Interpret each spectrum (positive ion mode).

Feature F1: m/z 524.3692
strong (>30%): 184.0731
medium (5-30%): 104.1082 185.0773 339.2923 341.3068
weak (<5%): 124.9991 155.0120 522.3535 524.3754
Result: Level 3: LPC 18:0 | C26H54NO7P | [M+H]+. Retention time: 421 s.
Assigned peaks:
  104.1082 C5H14NO+
  124.9991 C2H6O4P+
  184.0731 C5H15NO4P+
  524.3754 C26H55NO7P+ precursor

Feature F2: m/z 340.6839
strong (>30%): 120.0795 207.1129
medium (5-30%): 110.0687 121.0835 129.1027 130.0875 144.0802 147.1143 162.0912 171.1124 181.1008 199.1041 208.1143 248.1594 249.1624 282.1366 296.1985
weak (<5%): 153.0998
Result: Not annotated. Retention time: 83 s.

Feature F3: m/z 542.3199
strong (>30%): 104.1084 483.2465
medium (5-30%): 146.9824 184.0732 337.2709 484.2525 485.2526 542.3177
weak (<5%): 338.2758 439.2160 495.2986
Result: Ion C26H50NNaO7P+, likely [M+Na]+ of C26H50NO7P; structure open. Likely class: Glycerophospholipids. Estimated probability 0.99. Retention time: 345 s.
Assigned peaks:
  146.9824 C2H5NaO4P+
  483.2465 C23H41NaO7P+ (C3H9N lost)
  542.3177 C26H50NNaO7P+ precursor

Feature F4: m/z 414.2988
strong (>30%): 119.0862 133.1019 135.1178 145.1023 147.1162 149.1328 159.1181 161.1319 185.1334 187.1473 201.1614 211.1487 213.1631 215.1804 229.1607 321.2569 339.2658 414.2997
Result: Ion formula C26H40NO3+; adduct and structure open. Likely class: Steroids and steroid derivatives. Estimated probability 1.00. Retention time: 309 s.
Assigned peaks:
  119.0862 C9H11+
  133.1019 C10H13+
  135.1178 C10H15+
  145.1023 C11H13+
  147.1162 C11H15+
  149.1328 C11H17+
  161.1319 C12H17+
  185.1334 C14H17+
  187.1473 C14H19+
  211.1487 C16H19+
  213.1631 C16H21+
  215.1804 C16H23+
  321.2569 C24H33+ (C2H7NO3 lost)
  339.2658 C24H35O+ (C2H5NO2 lost)
  414.2997 C26H40NO3+ precursor

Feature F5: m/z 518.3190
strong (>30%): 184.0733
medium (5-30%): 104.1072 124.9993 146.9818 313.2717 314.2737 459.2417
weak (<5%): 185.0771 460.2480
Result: Ion formula C24H50NNaO7P+; adduct and structure open. Likely class: Glycerophospholipids. Estimated probability 1.00. Retention time: 350 s.
Assigned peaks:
  104.1072 C5H14NO+
  146.9818 C2H5NaO4P+
  313.2717 C19H37O3+

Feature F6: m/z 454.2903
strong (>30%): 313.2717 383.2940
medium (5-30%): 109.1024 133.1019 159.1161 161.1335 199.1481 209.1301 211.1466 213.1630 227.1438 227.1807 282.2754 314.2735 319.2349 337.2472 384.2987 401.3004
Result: [M+H]+ of LPE 16:0, C21H44NO7P (rule-based lipid annotation). Branching and the place of the chain on the backbone are not determined. Retention time: 354 s.
Assigned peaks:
  109.1024 C8H13+
  133.1019 C10H13+
  159.1161 C12H15+
  161.1335 C12H17+
  199.1481 C15H19+
  209.1301 C9H22O3P+
  213.1630 C16H21+
  227.1438 C16H19O+
  227.1807 C17H23+
  313.2717 C19H37O3+
  337.2472 C17H38O4P+
  383.2940 C19H44O5P+ (C2HNO2 lost)

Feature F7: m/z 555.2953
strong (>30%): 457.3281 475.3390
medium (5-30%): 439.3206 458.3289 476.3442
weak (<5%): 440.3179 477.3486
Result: Ion C27H48NaO8S+, likely [M+Na]+ of C27H48O8S; structure open. Estimated probability 0.99. Retention time: 291 s.
Assigned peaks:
  457.3281 C27H46NaO4+ (H2O4S lost)
  475.3390 C27H48NaO5+ (SO3 lost)

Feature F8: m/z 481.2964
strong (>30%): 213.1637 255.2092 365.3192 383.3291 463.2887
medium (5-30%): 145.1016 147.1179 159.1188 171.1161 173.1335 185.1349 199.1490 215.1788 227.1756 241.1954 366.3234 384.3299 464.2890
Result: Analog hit: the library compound | CC(CCCC(C)(O)COS(=O)(=O)O)C1CCC2C3C(O)CC4CC(O)CCC4(C)C3CC(O)C12C | [M+H-2H2O]+ | delta -15.9949 | -O. That gives C27H45O5S+. Treat the relationship as a lead only. Retention time: 324 s.
Assigned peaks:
  145.1016 C11H13+
  147.1179 C11H15+
  159.1188 C9H19S+
  171.1161 C13H15+
  173.1335 C13H17+
  185.1349 C11H21S+
  199.1490 C15H19+
  213.1637 C16H21+
  215.1788 C16H23+
  241.1954 C18H25+
  255.2092 C19H27+
  383.3291 C27H43O+ (H2O4S lost)
  463.2887 C27H43O4S+ (H2O lost)

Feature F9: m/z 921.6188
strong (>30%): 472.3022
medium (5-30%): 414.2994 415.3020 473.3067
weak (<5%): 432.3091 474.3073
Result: Ion formula C52H86N2NaO10+; adduct and structure open. Likely class: Steroids and steroid derivatives. Estimated probability 0.99. Retention time: 308 s.

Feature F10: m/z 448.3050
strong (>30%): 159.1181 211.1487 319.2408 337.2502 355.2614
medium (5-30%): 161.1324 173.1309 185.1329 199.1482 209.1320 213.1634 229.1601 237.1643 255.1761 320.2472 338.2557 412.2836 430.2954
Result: Ion C26H42NO5+, likely [M+H]+ of C26H41NO5; structure open. Likely class: Steroids and steroid derivatives. Estimated probability 0.93. Retention time: 286 s.
Structure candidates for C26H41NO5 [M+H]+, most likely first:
  0.53 7-oxo-glycolithocholate, CC(CCC(=O)NCC(=O)O)C1CCC2C3C(=O)CC4CC(O)CCC4(C)C3CCC12C
  0.47 none of these
Assigned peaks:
  161.1324 C12H17+
  173.1309 C13H17+
  185.1329 C14H17+
  199.1482 C15H19+
  209.1320 C16H17+
  211.1487 C16H19+
  213.1634 C16H21+
  229.1601 C16H21O+
  237.1643 C18H21+
  255.1761 C18H23O+
  319.2408 C24H31+
  337.2502 C24H33O+
  355.2614 C24H35O2+ (C2H7NO3 lost)
  412.2836 C26H38NO3+ (2 H2O lost)
  430.2954 C26H40NO4+ (H2O lost)

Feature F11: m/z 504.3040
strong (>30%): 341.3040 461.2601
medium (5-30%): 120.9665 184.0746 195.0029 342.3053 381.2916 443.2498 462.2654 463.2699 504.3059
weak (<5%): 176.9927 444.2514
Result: C23H48NO7P, [M+Na]+: LPE 18:0 or an isomer (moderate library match). (lysophosphatidylethanolamine). Retention time: 382 s.
Assigned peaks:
  176.9927 C3H7NaO5P+
  195.0029 C3H9NaO6P+
  341.3040 C21H41O3+
  443.2498 C21H41NaO6P+ (C2H7NO lost)
  461.2601 C21H43NaO7P+ (C2H5N lost)
  504.3059 C23H48NNaO7P+ precursor

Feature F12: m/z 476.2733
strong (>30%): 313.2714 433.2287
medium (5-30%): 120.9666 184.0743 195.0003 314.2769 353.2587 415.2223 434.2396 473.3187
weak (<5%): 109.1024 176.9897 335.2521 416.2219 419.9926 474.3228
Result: [M+Na]+ of C21H44NO7P. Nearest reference: LPE 16:0; the fit is partial. Retention time: 352 s.
Assigned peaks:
  313.2714 C19H37O3+
  415.2223 C19H37NaO6P+ (C2H7NO lost)
  433.2287 C19H39NaO7P+ (C2H5N lost)

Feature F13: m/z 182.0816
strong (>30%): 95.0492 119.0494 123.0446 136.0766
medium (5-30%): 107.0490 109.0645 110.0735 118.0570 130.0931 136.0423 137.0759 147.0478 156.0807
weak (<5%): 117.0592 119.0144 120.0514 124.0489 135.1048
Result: Tyrosine, NC(Cc1ccc(O)cc1)C(=O)O; C9H11NO3, [M+H]+. No standard was run. Likely class: Carboxylic acids and derivatives. Estimated probability 0.95. Retention time: 23 s.
Structure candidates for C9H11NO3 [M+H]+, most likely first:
  0.95 Tyrosine, NC(Cc1ccc(O)cc1)C(=O)O
  0.05 none of these
Assigned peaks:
  95.0492 C6H7O+ (piece *c1ccc(O)cc1)
  107.0490 C7H7O+ hydroxybenzyl
  109.0645 C7H9O+ (piece *Cc1ccc(O)cc1)
  119.0494 C8H7O+ (CH5NO2 lost)
  123.0446 C7H7O2+ (C2H5NO lost)
  136.0766 C8H10NO+ tyrosine immonium

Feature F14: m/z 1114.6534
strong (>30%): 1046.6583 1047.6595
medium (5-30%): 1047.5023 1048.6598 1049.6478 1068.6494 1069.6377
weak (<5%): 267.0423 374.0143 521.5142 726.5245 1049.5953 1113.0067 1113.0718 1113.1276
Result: No confident match or formula. Retention time: 491 s.

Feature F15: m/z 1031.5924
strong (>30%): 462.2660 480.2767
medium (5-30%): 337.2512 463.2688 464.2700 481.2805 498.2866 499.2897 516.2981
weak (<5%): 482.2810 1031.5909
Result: Ion formula C52H91N2O14S2+; adduct and structure open. Likely class: Steroids and steroid derivatives. Estimated probability 1.00. Retention time: 259 s.
Structure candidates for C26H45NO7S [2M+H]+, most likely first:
  0.30 Taurocholic acid, CC(CCC(=O)NCCS(=O)(=O)O)C1CCC2C3C(O)CC4CC(O)CCC4(C)C3CC(O)C12C
  0.03 CC1CC(O)CC2CC(O)C3C(CC(O)C4(C)C(C(C)CCC(=O)NCCS(=O)(=O)O)CCC34)C12
  0.67 none of these

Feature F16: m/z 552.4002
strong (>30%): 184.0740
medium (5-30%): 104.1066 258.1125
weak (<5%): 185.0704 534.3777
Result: Lipid: LPC 20:0 (C28H58NO7P, [M+H]+). Branching and the place of the chain on the backbone are not determined. Retention time: 420 s.
Assigned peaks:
  104.1066 C5H14NO+

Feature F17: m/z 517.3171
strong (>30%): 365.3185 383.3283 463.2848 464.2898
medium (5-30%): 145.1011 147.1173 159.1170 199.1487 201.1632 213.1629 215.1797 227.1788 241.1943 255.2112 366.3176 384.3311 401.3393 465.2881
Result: Level 3: related to the [M+H]+ ion of 5beta-Cholestane-3alpha,7alpha,12alpha,26-tetrol, CC(CO)CCCC(C)C1CCC2C3C(O)CC4CC(O)CCC4(C)C3CC(O)C12C, with +O3S (+79.9568 Da). Likely C27H48O7S, observed as [M+H]+. The scaffold is a hypothesis. Retention time: 323 s.
Assigned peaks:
  145.1011 C11H13+
  147.1173 C11H15+
  159.1170 C12H15+
  199.1487 C15H19+
  201.1632 C15H21+
  213.1629 C16H21+
  215.1797 C16H23+
  227.1788 C17H23+
  241.1943 C18H25+
  255.2112 C19H27+
  463.2848 C27H43O4S+ (3 H2O lost)

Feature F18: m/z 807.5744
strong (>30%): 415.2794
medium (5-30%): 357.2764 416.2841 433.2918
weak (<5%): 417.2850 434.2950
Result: Ion formula C48H80NaO8+; adduct and structure open. Likely class: Steroids and steroid derivatives. Estimated probability 0.97. Retention time: 340 s.
Assigned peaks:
  415.2794 C24H40NaO4+

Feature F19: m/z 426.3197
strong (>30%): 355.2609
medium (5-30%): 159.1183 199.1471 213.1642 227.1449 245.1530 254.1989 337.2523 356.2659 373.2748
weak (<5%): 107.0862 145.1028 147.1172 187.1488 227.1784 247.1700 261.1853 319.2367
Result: Formula C24H40O5, ion [M+NH4]+. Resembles cholic acid (CC(CCC(=O)O)C1CCC2C3C(O)CC4CC(O)CCC4(C)C3CC(O)C12C) but not peak for peak; possibly an isomer. Retention time: 305 s.
Assigned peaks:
  107.0862 C8H11+
  147.1172 C11H15+
  187.1488 C14H19+
  199.1471 C15H19+
  213.1642 C16H21+
  227.1784 C17H23+
  337.2523 C24H33O+ (H11NO4 lost)
  355.2609 C24H35O2+ (H9NO3 lost)

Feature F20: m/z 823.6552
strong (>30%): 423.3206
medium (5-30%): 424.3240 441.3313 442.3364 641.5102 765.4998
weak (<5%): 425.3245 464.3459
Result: Ion formula C54H88NaO4+; adduct and structure open. Likely class: Steroids and steroid derivatives. Estimated probability 0.94. Retention time: 482 s.
Assigned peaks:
  423.3206 C27H44NaO2+
  441.3313 C27H46NaO3+

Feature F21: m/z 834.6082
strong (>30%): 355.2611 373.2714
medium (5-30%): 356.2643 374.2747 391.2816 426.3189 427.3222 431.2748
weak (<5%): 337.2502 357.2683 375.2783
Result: Ion formula C48H84NO10+; adduct and structure open. Estimated probability 0.97. Retention time: 299 s.
Assigned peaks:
  355.2611 C24H35O2+
  373.2714 C24H37O3+
  391.2816 C24H39O4+
  426.3189 C24H44NO5+
  431.2748 C33H35+

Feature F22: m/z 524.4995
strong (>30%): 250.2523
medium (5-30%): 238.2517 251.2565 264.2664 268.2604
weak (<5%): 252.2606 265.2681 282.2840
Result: Ion C33H66NO3+, likely [M+H]+ of C33H65NO3; structure open. Likely class: Sphingolipids. Estimated probability 1.00. Retention time: 550 s.
Assigned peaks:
  238.2517 C16H32N+
  250.2523 C17H32N+
  264.2664 C18H34N+

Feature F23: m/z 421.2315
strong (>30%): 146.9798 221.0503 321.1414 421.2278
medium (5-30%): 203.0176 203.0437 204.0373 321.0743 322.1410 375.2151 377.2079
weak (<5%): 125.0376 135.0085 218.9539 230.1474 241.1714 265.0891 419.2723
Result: C18H39O7P, seen as [M+Na]+. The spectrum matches Tri(butoxyethyl)phosphate, CCCCOCCOP(=O)(OCCOCCCC)OCCOCCCC (MSI level 2). Retention time: 484 s.
Assigned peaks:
  203.0437 C6H13NaO4P+
  321.1414 C12H27NaO6P+
  421.2278 C18H39NaO7P+ precursor

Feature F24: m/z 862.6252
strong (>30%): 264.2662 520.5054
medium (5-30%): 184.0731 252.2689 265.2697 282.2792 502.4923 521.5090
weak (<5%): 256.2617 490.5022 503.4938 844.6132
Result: Lipid Hex2Cer 18:1;O2/16:0 (C46H87NO13, [M+H]+), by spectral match. Double-bond positions are not determined. Class: dihexosylceramide. Retention time: 502 s.
Assigned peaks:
  252.2689 C17H34N+
  256.2617 C16H34NO+
  264.2662 C18H34N+
  282.2792 C18H36NO+
  844.6132 C46H86NO12+ (H2O lost)

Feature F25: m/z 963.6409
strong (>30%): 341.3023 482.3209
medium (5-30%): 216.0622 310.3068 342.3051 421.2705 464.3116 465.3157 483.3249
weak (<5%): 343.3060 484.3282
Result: Ion formula C46H97N2O14P2+; adduct and structure open. Likely class: Glycerophospholipids. Estimated probability 0.95. Retention time: 382 s.
Assigned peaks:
  216.0622 C5H15NO6P+
  341.3023 C21H41O3+

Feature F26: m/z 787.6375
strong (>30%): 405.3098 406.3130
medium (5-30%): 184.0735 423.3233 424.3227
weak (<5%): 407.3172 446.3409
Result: Ion formula C54H84NaO2+; adduct and structure open. Likely class: Steroids and steroid derivatives. Estimated probability 1.00. Retention time: 547 s.
Assigned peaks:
  405.3098 C27H42NaO+

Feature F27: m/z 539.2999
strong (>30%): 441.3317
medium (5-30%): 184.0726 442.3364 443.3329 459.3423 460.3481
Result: Ion C27H48NaO7S+, likely [M+Na]+ of C27H48O7S; structure open. Likely class: Steroids and steroid derivatives. Estimated probability 0.99. Retention time: 320 s.
Assigned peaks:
  441.3317 C27H46NaO3+ (H2O4S lost)
  459.3423 C27H48NaO4+ (SO3 lost)

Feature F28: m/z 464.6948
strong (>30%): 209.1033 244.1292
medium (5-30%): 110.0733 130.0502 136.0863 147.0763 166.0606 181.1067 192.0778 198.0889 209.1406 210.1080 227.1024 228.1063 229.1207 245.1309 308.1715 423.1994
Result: No confident match or formula. Retention time: 31 s.

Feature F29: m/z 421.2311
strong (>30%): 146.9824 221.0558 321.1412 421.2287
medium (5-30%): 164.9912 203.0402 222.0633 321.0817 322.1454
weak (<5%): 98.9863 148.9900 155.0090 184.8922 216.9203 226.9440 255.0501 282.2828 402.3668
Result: Ion C18H39NaO7P+, likely [M+Na]+ of C18H39O7P; structure open. Estimated probability 0.97. Retention time: 516 s.
Structure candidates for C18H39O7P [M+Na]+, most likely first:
  0.17 Tri(butoxyethyl)phosphate, CCCCOCCOP(=O)(OCCOCCCC)OCCOCCCC
  0.83 none of these
Assigned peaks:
  146.9824 C2H5NaO4P+
  164.9912 C2H7NaO5P+
  321.1412 C12H27NaO6P+
  421.2287 C18H39NaO7P+ precursor

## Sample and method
Source given for the study: animalia
MS platform: maXis
Preparation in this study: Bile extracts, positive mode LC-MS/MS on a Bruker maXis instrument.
Method: positive mode LC-MS/MS, maXis
Material: bile
Study: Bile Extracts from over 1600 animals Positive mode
